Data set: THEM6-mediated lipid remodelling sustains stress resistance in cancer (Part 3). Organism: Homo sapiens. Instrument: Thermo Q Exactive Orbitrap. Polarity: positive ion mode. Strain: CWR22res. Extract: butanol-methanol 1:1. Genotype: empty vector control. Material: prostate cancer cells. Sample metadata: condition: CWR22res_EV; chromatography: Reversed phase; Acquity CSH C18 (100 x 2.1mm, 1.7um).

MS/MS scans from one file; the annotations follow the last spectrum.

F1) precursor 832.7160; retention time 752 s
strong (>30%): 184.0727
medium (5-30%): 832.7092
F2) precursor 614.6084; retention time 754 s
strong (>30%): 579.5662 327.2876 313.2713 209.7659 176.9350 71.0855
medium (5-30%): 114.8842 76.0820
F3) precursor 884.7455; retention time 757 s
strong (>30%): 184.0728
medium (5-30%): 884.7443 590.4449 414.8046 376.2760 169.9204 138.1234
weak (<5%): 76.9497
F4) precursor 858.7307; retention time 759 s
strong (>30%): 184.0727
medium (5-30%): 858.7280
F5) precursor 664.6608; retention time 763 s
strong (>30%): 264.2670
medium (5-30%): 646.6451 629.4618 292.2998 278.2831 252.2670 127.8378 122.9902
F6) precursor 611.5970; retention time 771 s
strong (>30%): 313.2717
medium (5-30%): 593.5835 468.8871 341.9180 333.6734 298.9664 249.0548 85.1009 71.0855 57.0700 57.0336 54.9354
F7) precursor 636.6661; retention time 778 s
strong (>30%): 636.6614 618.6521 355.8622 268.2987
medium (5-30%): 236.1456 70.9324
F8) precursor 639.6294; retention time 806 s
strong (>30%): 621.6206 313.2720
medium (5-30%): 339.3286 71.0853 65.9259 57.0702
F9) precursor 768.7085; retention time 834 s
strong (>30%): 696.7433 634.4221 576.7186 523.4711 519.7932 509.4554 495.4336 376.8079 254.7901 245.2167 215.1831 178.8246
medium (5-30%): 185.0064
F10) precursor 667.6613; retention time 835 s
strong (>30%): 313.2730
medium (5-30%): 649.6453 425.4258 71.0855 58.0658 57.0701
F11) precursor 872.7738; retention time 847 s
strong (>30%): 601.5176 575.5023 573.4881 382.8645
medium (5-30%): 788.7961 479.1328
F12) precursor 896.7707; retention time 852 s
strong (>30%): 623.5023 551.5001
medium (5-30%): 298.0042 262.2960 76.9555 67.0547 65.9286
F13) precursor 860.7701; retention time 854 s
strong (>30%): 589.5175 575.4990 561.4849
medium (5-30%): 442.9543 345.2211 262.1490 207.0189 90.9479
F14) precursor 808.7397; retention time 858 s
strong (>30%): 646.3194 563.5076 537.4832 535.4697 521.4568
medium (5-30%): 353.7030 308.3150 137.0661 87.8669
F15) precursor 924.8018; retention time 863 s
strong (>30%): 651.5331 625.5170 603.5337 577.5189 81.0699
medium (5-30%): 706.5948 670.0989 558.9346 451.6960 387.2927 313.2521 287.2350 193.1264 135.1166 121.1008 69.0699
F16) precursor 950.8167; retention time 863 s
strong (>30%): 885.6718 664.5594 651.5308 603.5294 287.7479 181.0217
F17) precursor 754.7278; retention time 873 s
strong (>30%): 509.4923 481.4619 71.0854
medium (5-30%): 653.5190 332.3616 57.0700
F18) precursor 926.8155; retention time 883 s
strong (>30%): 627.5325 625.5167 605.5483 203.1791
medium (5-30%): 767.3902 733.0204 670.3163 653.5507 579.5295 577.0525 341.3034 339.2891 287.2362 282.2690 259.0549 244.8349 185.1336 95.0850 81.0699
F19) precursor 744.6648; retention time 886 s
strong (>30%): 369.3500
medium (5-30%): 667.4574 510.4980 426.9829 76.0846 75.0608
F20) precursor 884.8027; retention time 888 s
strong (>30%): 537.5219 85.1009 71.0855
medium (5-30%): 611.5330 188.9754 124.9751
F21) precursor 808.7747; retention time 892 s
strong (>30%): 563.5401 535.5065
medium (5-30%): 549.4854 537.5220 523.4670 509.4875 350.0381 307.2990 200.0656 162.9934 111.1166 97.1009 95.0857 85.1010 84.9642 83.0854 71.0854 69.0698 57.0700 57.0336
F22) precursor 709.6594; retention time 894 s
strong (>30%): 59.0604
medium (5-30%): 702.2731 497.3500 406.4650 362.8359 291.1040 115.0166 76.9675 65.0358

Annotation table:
F1 (832.7160): Level 3: PC O-40:0 | C48H98NO7P | [M+H]+.
Peaks: 184.0727 C5H15NO4P+; 832.7092 C48H99NO7P+ (precursor)
F2 (614.6084): Ion C38H80NO4+, likely [M+NH4]+ of C38H76O4; structure open. Class: Glycerolipids. (p = 0.95).
Peaks: 71.0855 C5H11+; 313.2713 C19H37O3+; 327.2876 C20H39O3+; 579.5662 C38H75O3+ loss of H2O + NH3
F3 (884.7455): Lipid: PC O-44:2 (C52H102NO7P, [M+H]+). Sum composition; the individual chains are not resolved.
Peaks: 184.0728 C5H15NO4P+; 884.7443 C52H103NO7P+ (precursor)
F4 (858.7307): [M+H]+ of PC O-42:1, C50H100NO7P. (p = 1.00).
Peaks: 184.0727 C5H15NO4P+; 858.7280 C50H101NO7P+ (precursor)
F5 (664.6608): Ion C43H86NO3+, likely [M+H]+ of C43H85NO3; structure open. Class: Sphingolipids.
Peaks: 252.2670 C17H34N+; 264.2670 C18H34N+; 278.2831 C19H36N+; 292.2998 C20H38N+; 646.6451 C43H84NO2+ loss of H2O
F6 (611.5970): Composition C39H79O4+; not identified further. Class: Glycerolipids. (p = 1.00).
Peaks: 57.0336 C3H5O+; 57.0700 C4H9+; 71.0855 C5H11+; 85.1009 C6H13+; 313.2717 C19H37O3+; 593.5835 C39H77O3+ loss of H2O
F7 (636.6661): Composition C42H86NO2+; not identified further. (p = 0.93).
Peaks: 268.2987 C18H38N+; 618.6521 C42H84NO+ loss of H2O; 636.6614 C42H86NO2+ (precursor)
Ranked candidates for C42H85NO2 [M+H]+: N-(1-hydroxyoctadecan-2-yl)tetracosanamide, CCCCCCCCCCCCCCCCCCCCCCCC(=O)NC(CO)CCCCCCCCCCCCCCCC (27%); N-[(2S,3R)-3-hydroxyoctadecan-2-yl]tetracosanamide, CCCCCCCCCCCCCCCCCCCCCCCC(=O)NC(C)C(O)CCCCCCCCCCCCCCC (9%); something else (64%)
F8 (639.6294): Composition C41H83O4+; not identified further. Class: Glycerolipids. (p = 0.94).
Peaks: 57.0702 C4H9+; 71.0853 C5H11+; 313.2720 C19H37O3+
F9 (768.7085): Level 3: TG 44:0 | C47H90O6 | [M+NH4]+. Sum composition; the individual chains are not resolved.
Peaks: 509.4554 C32H61O4+; 523.4711 C33H63O4+
F10 (667.6613): Composition C43H87O4+; not identified further. Class: Glycerolipids.
Peaks: 57.0701 C4H9+; 71.0855 C5H11+; 313.2730 C19H37O3+; 649.6453 C43H85O3+ loss of H2O
F11 (872.7738): Level 3: TG 52:4 | C55H98O6 | [M+NH4]+.
Peaks: 573.4881 C37H65O4+; 575.5023 C37H67O4+; 601.5176 C39H69O4+
F12 (896.7707): triacylglycerol; TG 54:6; C57H98O6; [M+NH4]+. Sum composition; the individual chains are not resolved.
Peaks: 67.0547 C5H7+; 551.5001 C35H67O4+; 623.5023 C41H67O4+
F13 (860.7701): [M+NH4]+ of TG 51:3, C54H98O6 (rule-based lipid annotation). Sum composition; the individual chains are not resolved.
Peaks: 345.2211 C25H29O+; 561.4849 C36H65O4+; 575.4990 C37H67O4+; 589.5175 C38H69O4+
F14 (808.7397): Best ion formula, uncertain: C50H98NO6+.
Peaks: 521.4568 C33H61O4+; 535.4697 C34H63O4+; 537.4832 C34H65O4+
F15 (924.8018): Composition C59H106NO6+; not identified further. Class: Glycerolipids.
Peaks: 69.0699 C5H9+; 81.0699 C6H9+; 121.1008 C9H13+; 135.1166 C10H15+; 287.2350 C20H31O+; 313.2521 C22H33O+; 387.2927 C28H37N+•; 577.5189 C37H69O4+; 603.5337 C39H71O4+; 625.5170 C41H69O4+; 651.5331 C43H71O4+; 706.5948 C43H80NO6+
F16 (950.8167): Lipid: TG 58:7 (C61H104O6, [M+NH4]+). Only the total of carbons and double bonds is known.
Peaks: 651.5308 C43H71O4+; 664.5594 C41H76O6+•
F17 (754.7278): Best ion formula, uncertain: C47H96NO5+.
Peaks: 57.0700 C4H9+; 71.0854 C5H11+; 481.4619 C31H61O3+; 509.4923 C33H65O3+
F18 (926.8155): Lipid: TG 56:5 (C59H104O6, [M+NH4]+). Only the total of carbons and double bonds is known.
Peaks: 81.0699 C6H9+; 95.0850 C7H11+; 203.1791 C15H23+; 287.2362 C20H31O+; 339.2891 C21H39O3+; 341.3034 C21H41O3+; 605.5483 C39H73O4+; 625.5167 C41H69O4+; 627.5325 C41H71O4+; 653.5507 C43H73O4+
F19 (744.6648): [M+NH4]+ of CE 24:5, C51H82O2 (rule-based lipid annotation).
Peaks: 369.3500 C27H45+
F20 (884.8027): Ion C57H106NO5+, likely [M+NH4]+ of C57H102O5; structure open. Class: Glycerolipids. (p = 0.98).
Peaks: 71.0855 C5H11+; 85.1009 C6H13+; 537.5219 C35H69O3+
F21 (808.7747): Ion C51H102NO5+, likely [M+NH4]+ of C51H98O5; structure open. Class: Glycerolipids.
Peaks: 57.0336 C3H5O+; 57.0700 C4H9+; 69.0698 C5H9+; 71.0854 C5H11+; 83.0854 C6H11+; 85.1010 C6H13+; 95.0857 C7H11+; 97.1009 C7H13+; 111.1166 C8H15+; 307.2990 C21H39O+; 535.5065 C35H67O3+; 537.5220 C35H69O3+; 563.5401 C37H71O3+
F22 (709.6594): Composition C47H85N2O2+; not identified further. Another ion of the same compound would help confirm this. (p = 0.96).
Peaks: 59.0604 C2H7N2+
